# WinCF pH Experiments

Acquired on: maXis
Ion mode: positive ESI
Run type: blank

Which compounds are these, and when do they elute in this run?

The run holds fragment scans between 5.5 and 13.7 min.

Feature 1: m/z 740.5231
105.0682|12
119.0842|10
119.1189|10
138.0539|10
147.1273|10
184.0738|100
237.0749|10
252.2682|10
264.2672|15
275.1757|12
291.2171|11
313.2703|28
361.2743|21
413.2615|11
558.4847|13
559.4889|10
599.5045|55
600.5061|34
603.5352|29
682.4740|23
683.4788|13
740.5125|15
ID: Composition C41H75NO8P+; not identified further. Class: Glycerophospholipids. Confidence 0.99. Retention 8.5 min.
Peaks: m/z 138.0539 C7H8NO2+ | m/z 237.0749 C12H13O5+ | m/z 252.2682 C17H34N+ | m/z 264.2672 C18H34N+ | m/z 275.1757 C14H28O3P+ | m/z 291.2171 C15H31O5+ | m/z 361.2743 C23H37O3+ | m/z 599.5045 C39H67O4+ | m/z 603.5352 C39H71O4+

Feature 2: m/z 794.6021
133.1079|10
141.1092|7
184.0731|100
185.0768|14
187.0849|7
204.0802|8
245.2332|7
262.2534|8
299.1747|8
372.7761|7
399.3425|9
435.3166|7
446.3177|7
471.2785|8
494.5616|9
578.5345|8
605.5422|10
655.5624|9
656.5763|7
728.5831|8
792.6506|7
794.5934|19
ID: Lipid: PC O-38:5 (C46H84NO7P, [M+H]+). Retention 8.9 min.
Peaks: m/z 204.0802 C15H10N+ | m/z 262.2534 C18H32N+ | m/z 655.5624 C43H75O4+ | m/z 656.5763 C39H79NO4P+

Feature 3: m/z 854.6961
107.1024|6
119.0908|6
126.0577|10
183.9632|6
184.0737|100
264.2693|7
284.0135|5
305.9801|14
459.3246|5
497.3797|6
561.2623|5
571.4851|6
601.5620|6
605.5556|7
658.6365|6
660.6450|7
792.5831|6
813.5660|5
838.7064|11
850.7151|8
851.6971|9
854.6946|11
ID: Lipid: PC O-42:3 (C50H96NO7P, [M+H]+). Retention 9.4 min.
Peaks: m/z 183.9632 C2H3NO7P+ | m/z 264.2693 C18H34N+ | m/z 571.4851 C34H68O4P+ | m/z 854.6946 C50H97NO7P+ (precursor)

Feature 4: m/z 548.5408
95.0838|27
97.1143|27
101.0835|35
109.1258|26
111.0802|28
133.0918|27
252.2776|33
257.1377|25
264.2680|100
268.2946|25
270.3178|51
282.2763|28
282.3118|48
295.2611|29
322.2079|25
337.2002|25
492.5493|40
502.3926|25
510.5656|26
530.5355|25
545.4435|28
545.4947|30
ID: Head-group and chain ions give ceramide: Cer 18:1;O2/18:0, C36H71NO3, [M+H-H2O]+. Retention 12.1 min.
Peaks: m/z 111.0802 C7H11O+ | m/z 264.2680 C18H34N+ | m/z 295.2611 C19H35O2+ | m/z 492.5493 C34H70N+

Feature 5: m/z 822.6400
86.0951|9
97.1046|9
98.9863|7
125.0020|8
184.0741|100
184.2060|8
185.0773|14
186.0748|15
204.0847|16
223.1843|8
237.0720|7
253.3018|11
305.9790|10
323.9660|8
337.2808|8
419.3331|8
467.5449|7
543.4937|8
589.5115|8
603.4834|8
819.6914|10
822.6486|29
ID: Level 3: PC O-40:5 | C48H88NO7P | [M+H]+. Retention 8.9 min.
Peaks: m/z 184.2060 C12H26N+ | m/z 186.0748 C8H12NO4+ | m/z 419.3331 C30H43O+

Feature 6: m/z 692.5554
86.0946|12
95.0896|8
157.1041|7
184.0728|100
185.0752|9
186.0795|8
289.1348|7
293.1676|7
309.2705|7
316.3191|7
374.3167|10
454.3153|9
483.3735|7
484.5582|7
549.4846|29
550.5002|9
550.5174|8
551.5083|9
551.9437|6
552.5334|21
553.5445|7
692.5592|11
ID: [M+H]+ of PC O-30:0, C38H78NO7P (rule-based lipid annotation). Retention 9.0 min.
Peaks: m/z 316.3191 C19H42NO2+ | m/z 549.4846 C35H65O4+ | m/z 550.5174 C35H68NO3+ | m/z 552.5334 C35H70NO3+ | m/z 692.5592 C38H79NO7P+ (precursor)

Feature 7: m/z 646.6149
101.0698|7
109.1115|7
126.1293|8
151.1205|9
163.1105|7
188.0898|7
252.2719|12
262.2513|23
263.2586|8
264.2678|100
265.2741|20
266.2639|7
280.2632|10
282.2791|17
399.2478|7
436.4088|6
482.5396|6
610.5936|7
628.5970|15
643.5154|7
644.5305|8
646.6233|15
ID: [M+H]+ of Cer 18:1;O2/24:2, C42H79NO3 (rule-based lipid annotation). Retention 13.0 min.
Peaks: m/z 163.1105 C11H15O+ | m/z 262.2513 C18H32N+ | m/z 264.2678 C18H34N+ | m/z 280.2632 C18H34NO+ | m/z 282.2791 C18H36NO+ | m/z 610.5936 C42H76NO+

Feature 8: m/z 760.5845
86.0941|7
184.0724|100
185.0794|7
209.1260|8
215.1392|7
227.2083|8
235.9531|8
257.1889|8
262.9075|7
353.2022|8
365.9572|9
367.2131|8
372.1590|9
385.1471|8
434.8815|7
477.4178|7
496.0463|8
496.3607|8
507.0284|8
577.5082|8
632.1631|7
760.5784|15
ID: phosphatidylcholine; PC 34:1; C42H82NO8P; [M+H]+. Retention 6.6 min.
Peaks: m/z 185.0794 C9H13O4+ | m/z 257.1889 C18H25O+ | m/z 760.5784 C42H83NO8P+ (precursor)

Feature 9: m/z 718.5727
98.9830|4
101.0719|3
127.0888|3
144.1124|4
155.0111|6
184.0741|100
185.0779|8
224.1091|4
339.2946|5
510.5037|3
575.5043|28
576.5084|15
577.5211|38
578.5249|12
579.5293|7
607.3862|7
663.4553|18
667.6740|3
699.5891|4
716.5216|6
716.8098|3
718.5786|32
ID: [M+H]+ of PC O-32:1, C40H80NO7P (rule-based lipid annotation). Retention 10.7 min.
Peaks: m/z 155.0111 C3H8O5P+ | m/z 575.5043 C37H67O4+ | m/z 576.5084 C33H71NO4P+ | m/z 577.5211 C37H69O4+ | m/z 718.5786 C40H81NO7P+ (precursor)

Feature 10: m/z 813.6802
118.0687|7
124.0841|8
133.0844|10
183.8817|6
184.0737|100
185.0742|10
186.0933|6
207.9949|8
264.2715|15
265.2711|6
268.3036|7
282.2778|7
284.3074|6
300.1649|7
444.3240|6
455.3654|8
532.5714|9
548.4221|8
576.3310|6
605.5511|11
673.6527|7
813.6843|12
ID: sphingomyelin; SM 42:2;O2; C47H93N2O6P; [M+H]+. Retention 12.7 min.
Peaks: m/z 282.2778 C18H36NO+ | m/z 455.3654 C27H52O3P+ | m/z 813.6843 C47H94N2O6P+ (precursor)

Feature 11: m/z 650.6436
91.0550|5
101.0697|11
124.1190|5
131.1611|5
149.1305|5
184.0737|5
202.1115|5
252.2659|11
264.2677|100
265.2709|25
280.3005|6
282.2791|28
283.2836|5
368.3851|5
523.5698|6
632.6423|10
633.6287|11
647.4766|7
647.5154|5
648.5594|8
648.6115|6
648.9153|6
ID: [M+H]+ of Cer 18:1;O2/24:0, C42H83NO3 (rule-based lipid annotation). Retention 11.8 min.
Peaks: m/z 91.0550 C7H7+ | m/z 264.2677 C18H34N+ | m/z 280.3005 C19H38N+ | m/z 282.2791 C18H36NO+

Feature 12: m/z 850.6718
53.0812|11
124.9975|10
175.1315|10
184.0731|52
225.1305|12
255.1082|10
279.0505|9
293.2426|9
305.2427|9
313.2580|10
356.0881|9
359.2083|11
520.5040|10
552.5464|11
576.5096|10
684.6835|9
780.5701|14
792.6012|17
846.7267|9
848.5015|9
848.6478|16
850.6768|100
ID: Lipid: PC O-42:5 (C50H92NO7P, [M+H]+). Only the total of carbons and double bonds is known. Retention 11.7 min.
Peaks: m/z 175.1315 C9H19O3+ | m/z 576.5096 C33H71NO4P+ | m/z 792.6012 C47H85O7P+• | m/z 850.6768 C50H93NO7P+ (precursor)

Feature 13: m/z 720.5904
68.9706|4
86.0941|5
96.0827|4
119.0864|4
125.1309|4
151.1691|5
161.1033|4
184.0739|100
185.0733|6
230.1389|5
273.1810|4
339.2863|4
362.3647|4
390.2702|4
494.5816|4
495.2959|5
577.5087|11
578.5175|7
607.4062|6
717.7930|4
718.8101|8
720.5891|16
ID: Lipid: PC O-32:0 (C40H82NO7P, [M+H]+). Retention 11.7 min.
Peaks: m/z 230.1389 C11H20NO4+ | m/z 720.5891 C40H83NO7P+ (precursor)
